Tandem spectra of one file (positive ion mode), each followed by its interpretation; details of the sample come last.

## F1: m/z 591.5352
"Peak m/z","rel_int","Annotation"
"93.0700","41","C7H9+"
"95.0856","375","C7H11+"
"97.1013","189","C7H13+"
"107.0858","41","C8H11+"
"109.1015","266","C8H13+"
"111.1171","101","C8H15+"
"121.1015","166","C9H13+"
"123.1172","150","C9H15+"
"135.1173","161","C10H15+"
"137.1330","71","C10H17+"
"149.1331","82","C11H17+"
"151.1488","46","C11H19+"
"165.1645","31","C12H21+"
"247.2431","48","C18H31+"
"251.2377","38","C17H31O+"
"253.2536","59","C17H33O+"
"265.2536","122","C18H33O+"
"591.5366","999","C38H71O4+ (precursor)"
Assignment: Composition C38H71O4+; not identified further. (p = 1.00). Eluted at 1090 s.

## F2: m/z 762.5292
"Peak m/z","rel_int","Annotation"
"95.0856","99","C7H11+"
"97.1013","46","C7H13+"
"109.1016","64","C8H13+"
"121.1015","52","C9H13+"
"123.1171","45","C9H15+"
"135.1175","45","C10H15+"
"184.0738","203",""
"237.2226","45","C16H29O+"
"341.3062","44","C21H41O3+"
"577.5211","999","C37H69O4+"
Assignment: [M+H]+ of PS 34:1, C40H76NO10P (rule-based lipid annotation). Eluted at 1095 s.

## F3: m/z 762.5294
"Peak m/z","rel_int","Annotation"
"95.0855","73","C7H11+"
"109.1015","44","C8H13+"
"184.0739","717",""
"265.2539","41","C18H33O+"
"577.5209","999","C37H69O4+"
Assignment: Level 3: PS 34:1 | C40H76NO10P | [M+H]+. Eluted at 1105 s.

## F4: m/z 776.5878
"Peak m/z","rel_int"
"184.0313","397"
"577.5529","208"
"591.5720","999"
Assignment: No annotation. Eluted at 1123 s.

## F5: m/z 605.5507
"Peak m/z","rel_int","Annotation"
"93.0699","33","C7H9+"
"95.0855","388","C7H11+"
"97.1012","215","C7H13+"
"109.1014","292","C8H13+"
"111.1170","109","C8H15+"
"121.1014","109","C9H13+"
"123.1172","153","C9H15+"
"135.1173","119","C10H15+"
"137.1329","67","C10H17+"
"149.1329","65","C11H17+"
"151.1485","42","C11H19+"
"163.1486","31","C12H19+"
"165.1642","33","C12H21+"
"247.2432","64","C18H31+"
"265.2534","157","C18H33O+"
"267.2691","56","C18H35O+"
"293.2849","33","C20H37O+"
"605.5520","999","C39H73O4+ (precursor)"
Assignment: Likely formula C39H74O5 ([M+H-H2O]+, ion C39H73O4+). Class: Glycerolipids. (p = 0.95). Eluted at 1137 s.

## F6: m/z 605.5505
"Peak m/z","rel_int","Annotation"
"93.0698","30","C7H9+"
"95.0855","354","C7H11+"
"97.1012","184","C7H13+"
"107.0857","41","C8H11+"
"109.1014","270","C8H13+"
"111.1170","107","C8H15+"
"121.1014","146","C9H13+"
"123.1171","134","C9H15+"
"135.1172","139","C10H15+"
"137.1330","55","C10H17+"
"149.1329","73","C11H17+"
"151.1485","43","C11H19+"
"163.1485","30","C12H19+"
"165.1642","36","C12H21+"
"247.2431","80","C18H31+"
"265.2534","169","C18H33O+"
"267.2692","72","C18H35O+"
"605.5519","999","C39H73O4+ (precursor)"
Assignment: Composition C39H73O4+; not identified further. (p = 1.00). Eluted at 1145 s.

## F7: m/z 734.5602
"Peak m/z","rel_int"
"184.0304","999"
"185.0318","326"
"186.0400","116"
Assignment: Unknown. Eluted at 1148 s.

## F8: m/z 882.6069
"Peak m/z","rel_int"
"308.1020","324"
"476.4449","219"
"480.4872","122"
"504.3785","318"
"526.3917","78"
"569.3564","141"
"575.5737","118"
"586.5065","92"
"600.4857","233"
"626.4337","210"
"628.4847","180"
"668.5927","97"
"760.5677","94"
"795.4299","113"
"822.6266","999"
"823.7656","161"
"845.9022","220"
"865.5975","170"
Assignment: No annotation. Eluted at 1150 s.

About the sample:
Organism or sample type: Homo sapiens
Mass spectrometer: LTQ Orbitrap Velos
Sample metadata: strain: HEK293T cell line; method: positive ion mode lipidomics, LC-MS/MS; material: cultured cells (lipid extract); genotype: empty vector control
Project: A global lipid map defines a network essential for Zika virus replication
Tags: lipidomics, Zika virus
Repository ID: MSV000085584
